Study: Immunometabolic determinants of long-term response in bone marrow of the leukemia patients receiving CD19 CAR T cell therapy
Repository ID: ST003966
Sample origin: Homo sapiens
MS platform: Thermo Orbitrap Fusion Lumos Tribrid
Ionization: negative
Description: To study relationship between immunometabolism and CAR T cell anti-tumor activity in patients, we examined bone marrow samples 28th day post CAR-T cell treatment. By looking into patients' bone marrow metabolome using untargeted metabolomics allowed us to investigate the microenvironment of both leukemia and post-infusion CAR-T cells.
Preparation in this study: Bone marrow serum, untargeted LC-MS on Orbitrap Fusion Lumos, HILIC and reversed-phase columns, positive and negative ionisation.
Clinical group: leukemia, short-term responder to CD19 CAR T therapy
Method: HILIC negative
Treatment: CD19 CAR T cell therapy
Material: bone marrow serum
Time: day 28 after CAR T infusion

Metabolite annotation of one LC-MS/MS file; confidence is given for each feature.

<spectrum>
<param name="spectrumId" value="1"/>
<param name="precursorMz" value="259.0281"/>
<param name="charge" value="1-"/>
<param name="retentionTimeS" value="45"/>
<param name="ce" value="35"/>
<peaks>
  <peak mz="79.957" intensity="56"/>
  <peak mz="80.965" intensity="11" ann="HO3S-"/>
  <peak mz="107.050" intensity="3"/>
  <peak mz="135.045" intensity="5" ann="C8H7O2-"/>
  <peak mz="164.047" intensity="100" ann="C9H8O3-•"/>
  <peak mz="177.055" intensity="3"/>
  <peak mz="179.034" intensity="11" ann="C9H7O4- (loss of CH4O2S)"/>
  <peak mz="179.071" intensity="59" ann="C10H11O3- (loss of SO3)"/>
  <peak mz="259.027" intensity="7" ann="C10H11O6S- precursor"/>
</peaks>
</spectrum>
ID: C10H11O6S-; most likely C10H12O6S as [M-H]-. No structure assigned. Likely class: Organic sulfuric acids and derivatives. Confidence 0.99.
Chance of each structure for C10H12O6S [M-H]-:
C=CCc1cc(OC)c(O)c(OS(=O)(=O)O)c1 (in silico): 0.06
C=C(C)c1cc(OS(=O)(=O)O)c(OC)cc1O: 0.04
not listed: 0.90

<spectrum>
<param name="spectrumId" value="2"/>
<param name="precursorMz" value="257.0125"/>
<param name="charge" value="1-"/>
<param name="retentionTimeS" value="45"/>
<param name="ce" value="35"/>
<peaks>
  <peak mz="79.957" intensity="69"/>
  <peak mz="80.965" intensity="7" ann="HO3S-"/>
  <peak mz="116.928" intensity="4"/>
  <peak mz="131.050" intensity="2"/>
  <peak mz="149.060" intensity="6" ann="C9H9O2-"/>
  <peak mz="159.045" intensity="3"/>
  <peak mz="162.032" intensity="5"/>
  <peak mz="177.055" intensity="100" ann="C10H9O3- (loss of SO3)"/>
  <peak mz="257.012" intensity="7" ann="C10H9O6S- precursor"/>
</peaks>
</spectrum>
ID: C10H9O6S-; most likely C10H10O6S as [M-H]-. No structure assigned. Likely class: Organic sulfuric acids and derivatives. Confidence 1.00.

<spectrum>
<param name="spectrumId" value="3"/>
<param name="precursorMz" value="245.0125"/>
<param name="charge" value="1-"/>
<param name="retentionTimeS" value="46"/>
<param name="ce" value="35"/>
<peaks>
  <peak mz="59.013" intensity="3"/>
  <peak mz="79.957" intensity="13"/>
  <peak mz="122.037" intensity="9"/>
  <peak mz="123.045" intensity="10" ann="C7H7O2-"/>
  <peak mz="124.016" intensity="2"/>
  <peak mz="150.032" intensity="3"/>
  <peak mz="163.039" intensity="2"/>
  <peak mz="165.055" intensity="100" ann="C9H9O3- (loss of SO3)"/>
  <peak mz="174.970" intensity="3"/>
  <peak mz="181.944" intensity="2"/>
  <peak mz="245.012" intensity="4" ann="C9H9O6S- precursor"/>
</peaks>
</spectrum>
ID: C9H9O6S-; most likely C9H10O6S as [M-H]-. No structure assigned. Confidence 0.95.
Chance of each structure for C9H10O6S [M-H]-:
Paeonol sulfate, COc1ccc(C(C)=O)c(OS(=O)(=O)O)c1: 0.12
not listed: 0.88

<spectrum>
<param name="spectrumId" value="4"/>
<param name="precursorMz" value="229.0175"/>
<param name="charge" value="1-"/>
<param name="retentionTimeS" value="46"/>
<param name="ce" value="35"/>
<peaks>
  <peak mz="79.957" intensity="25"/>
  <peak mz="80.965" intensity="6" ann="HO3S-"/>
  <peak mz="148.052" intensity="3"/>
  <peak mz="149.060" intensity="100" ann="C9H9O2- (loss of SO3)"/>
  <peak mz="229.017" intensity="5" ann="C9H9O5S- precursor"/>
</peaks>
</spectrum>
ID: C9H9O5S-; most likely C9H10O5S as [M-H]-. No structure assigned. Likely class: Organic sulfuric acids and derivatives. Confidence 0.99.
Chance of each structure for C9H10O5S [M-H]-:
[2-hydroxy-5-(prop-2-en-1-yl)phenyl]oxidanesulfonic acid, C=CCc1ccc(O)c(OS(=O)(=O)O)c1: 0.14
4-allylpyrocatechol sulfate, C=CCc1ccc(OS(=O)(=O)O)c(O)c1: 0.07
not listed: 0.79

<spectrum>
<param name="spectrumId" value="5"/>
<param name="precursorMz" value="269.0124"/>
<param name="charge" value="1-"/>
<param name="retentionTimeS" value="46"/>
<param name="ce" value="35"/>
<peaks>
  <peak mz="67.019" intensity="5" ann="C4H3O-"/>
  <peak mz="79.957" intensity="35"/>
  <peak mz="80.916" intensity="6"/>
  <peak mz="80.965" intensity="10" ann="HO3S-"/>
  <peak mz="82.029" intensity="21"/>
  <peak mz="146.037" intensity="2"/>
  <peak mz="160.037" intensity="2"/>
  <peak mz="161.060" intensity="11" ann="C10H9O2-"/>
  <peak mz="174.031" intensity="4"/>
  <peak mz="189.055" intensity="100" ann="C11H9O3- (loss of SO3)"/>
  <peak mz="189.091" intensity="4"/>
  <peak mz="269.012" intensity="8" ann="C11H9O6S- precursor"/>
</peaks>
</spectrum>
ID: C11H9O6S-; most likely C11H10O6S as [M-H]-. No structure assigned. Confidence 0.98.

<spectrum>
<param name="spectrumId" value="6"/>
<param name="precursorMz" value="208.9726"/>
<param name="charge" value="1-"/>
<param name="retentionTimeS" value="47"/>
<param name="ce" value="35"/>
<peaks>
  <peak mz="79.957" intensity="2"/>
  <peak mz="89.003" intensity="5"/>
  <peak mz="109.009" intensity="4"/>
  <peak mz="129.015" intensity="100" ann="C6H3F2O- (loss of SO3)"/>
  <peak mz="208.972" intensity="3" ann="C6H3F2O4S- precursor"/>
</peaks>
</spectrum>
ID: C6H3F2O4S-; most likely C6H4F2O4S as [M-H]-. No structure assigned. Likely class: Organic sulfuric acids and derivatives. Confidence 0.99.
Chance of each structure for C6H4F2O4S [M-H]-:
(2,6-difluorophenyl) hydrogen sulfate, O=S(=O)(O)Oc1c(F)cccc1F: 0.11
(2,4-difluorophenyl) hydrogen sulfate, O=S(=O)(O)Oc1ccc(F)cc1F: 0.07
not listed: 0.82

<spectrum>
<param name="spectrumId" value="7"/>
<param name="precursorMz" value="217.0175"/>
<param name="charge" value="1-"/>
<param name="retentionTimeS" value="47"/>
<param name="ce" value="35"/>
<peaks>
  <peak mz="79.957" intensity="53"/>
  <peak mz="80.965" intensity="7" ann="HO3S-"/>
  <peak mz="81.953" intensity="8"/>
  <peak mz="122.037" intensity="4"/>
  <peak mz="124.016" intensity="100" ann="C6H4O3-•"/>
  <peak mz="137.060" intensity="28" ann="C8H9O2- (loss of SO3)"/>
  <peak mz="139.039" intensity="79" ann="C7H7O3- (loss of CH2O2S)"/>
</peaks>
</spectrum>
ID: C8H9O5S-; most likely C8H10O5S as [M-H]-. No structure assigned. Confidence 0.94.
Chance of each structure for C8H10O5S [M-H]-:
2-methoxy-4-methylphenol sulfate, COc1cc(C)ccc1OS(=O)(=O)O: 0.33
(5-ethyl-2-hydroxyphenyl)oxidanesulfonic acid, CCc1ccc(O)c(OS(=O)(=O)O)c1: 0.06
not listed: 0.61

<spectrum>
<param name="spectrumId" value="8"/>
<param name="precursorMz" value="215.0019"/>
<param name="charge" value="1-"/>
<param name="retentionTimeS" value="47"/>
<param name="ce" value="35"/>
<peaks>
  <peak mz="79.957" intensity="8"/>
  <peak mz="134.037" intensity="3"/>
  <peak mz="135.045" intensity="100" ann="C8H7O2- (loss of SO3)"/>
  <peak mz="215.001" intensity="3" ann="C8H7O5S- precursor"/>
</peaks>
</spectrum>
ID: C8H7O5S-; most likely C8H8O5S as [M-H]-. No structure assigned. Likely class: Organic sulfuric acids and derivatives. Confidence 1.00.
Chance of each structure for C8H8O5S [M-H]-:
(5-ethenyl-2-hydroxyphenyl)oxidanesulfonic acid, C=Cc1ccc(O)c(OS(=O)(=O)O)c1: 0.16
(4-ethenyl-2-hydroxyphenyl) hydrogen sulfate, C=Cc1ccc(OS(=O)(=O)O)c(O)c1 (in silico): 0.04
not listed: 0.80

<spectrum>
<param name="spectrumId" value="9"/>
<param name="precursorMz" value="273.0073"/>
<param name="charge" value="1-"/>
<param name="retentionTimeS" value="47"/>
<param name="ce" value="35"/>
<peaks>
  <peak mz="59.013" intensity="3"/>
  <peak mz="79.957" intensity="15"/>
  <peak mz="80.965" intensity="5" ann="HO3S-"/>
  <peak mz="121.029" intensity="6" ann="C7H5O2-"/>
  <peak mz="122.037" intensity="2"/>
  <peak mz="123.045" intensity="3"/>
  <peak mz="133.029" intensity="3"/>
  <peak mz="134.037" intensity="9"/>
  <peak mz="135.044" intensity="8" ann="C8H7O2-"/>
  <peak mz="136.052" intensity="2"/>
  <peak mz="137.060" intensity="10" ann="C8H9O2-"/>
  <peak mz="149.024" intensity="4"/>
  <peak mz="149.060" intensity="10" ann="C9H9O2-"/>
  <peak mz="159.044" intensity="9"/>
  <peak mz="161.024" intensity="5" ann="C9H5O3-"/>
  <peak mz="164.047" intensity="2"/>
  <peak mz="178.063" intensity="13"/>
  <peak mz="192.996" intensity="7" ann="C9H5O3S- (loss of CH4O4)"/>
  <peak mz="193.050" intensity="100" ann="C10H9O4- (loss of SO3)"/>
  <peak mz="193.086" intensity="48"/>
  <peak mz="273.006" intensity="4" ann="C10H9O7S- precursor"/>
</peaks>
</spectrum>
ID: C10H9O7S-; most likely C10H10O7S as [M-H]-. No structure assigned. Confidence 0.99.

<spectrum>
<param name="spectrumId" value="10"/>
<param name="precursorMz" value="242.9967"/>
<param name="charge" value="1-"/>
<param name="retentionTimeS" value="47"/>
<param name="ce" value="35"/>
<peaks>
  <peak mz="79.957" intensity="39"/>
  <peak mz="80.965" intensity="4"/>
  <peak mz="117.034" intensity="6" ann="C8H5O-"/>
  <peak mz="119.050" intensity="5" ann="C8H7O-"/>
  <peak mz="121.029" intensity="3"/>
  <peak mz="135.045" intensity="11" ann="C8H7O2-"/>
  <peak mz="145.029" intensity="6" ann="C9H5O2- (loss of H2O4S)"/>
  <peak mz="163.039" intensity="100" ann="C9H7O3- (loss of SO3)"/>
  <peak mz="242.996" intensity="6" ann="C9H7O6S- precursor"/>
</peaks>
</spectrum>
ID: C9H7O6S-; most likely C9H8O6S as [M-H]-. No structure assigned. Likely class: Organic sulfuric acids and derivatives. Confidence 0.99.

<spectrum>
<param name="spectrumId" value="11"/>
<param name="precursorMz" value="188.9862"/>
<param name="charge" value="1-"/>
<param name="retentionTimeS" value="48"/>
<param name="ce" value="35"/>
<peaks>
  <peak mz="79.957" intensity="14"/>
  <peak mz="109.029" intensity="100" ann="C6H5O2- (loss of SO3)"/>
</peaks>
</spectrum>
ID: C6H5O5S-; most likely C6H6O5S as [M-H]-. No structure assigned. Confidence 1.00.
Chance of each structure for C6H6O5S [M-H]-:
Pyrocatechol sulfate, O=S(=O)(O)Oc1ccccc1O: 0.17
Quinol sulfate, O=S(=O)(O)Oc1ccc(O)cc1: 0.05
not listed: 0.78

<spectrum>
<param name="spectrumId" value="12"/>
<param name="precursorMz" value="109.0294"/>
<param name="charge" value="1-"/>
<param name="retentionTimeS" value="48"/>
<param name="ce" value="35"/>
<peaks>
  <peak mz="41.003" intensity="1" ann="C2HO- (loss of C4H4O)"/>
  <peak mz="63.024" intensity="1" ann="C5H3- (loss of CH2O2)"/>
  <peak mz="65.003" intensity="4" ann="C4HO- (loss of C2H4O)"/>
  <peak mz="65.039" intensity="1" ann="C5H5- (loss of CO2)"/>
  <peak mz="80.026" intensity="1"/>
  <peak mz="81.034" intensity="4" ann="C5H5O- (loss of CO)"/>
  <peak mz="91.018" intensity="7"/>
  <peak mz="109.029" intensity="100" ann="C6H5O2- precursor"/>
</peaks>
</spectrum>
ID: Ion formula C6H5O2-; adduct and structure open. Likely class: Phenols. Confidence 1.00.
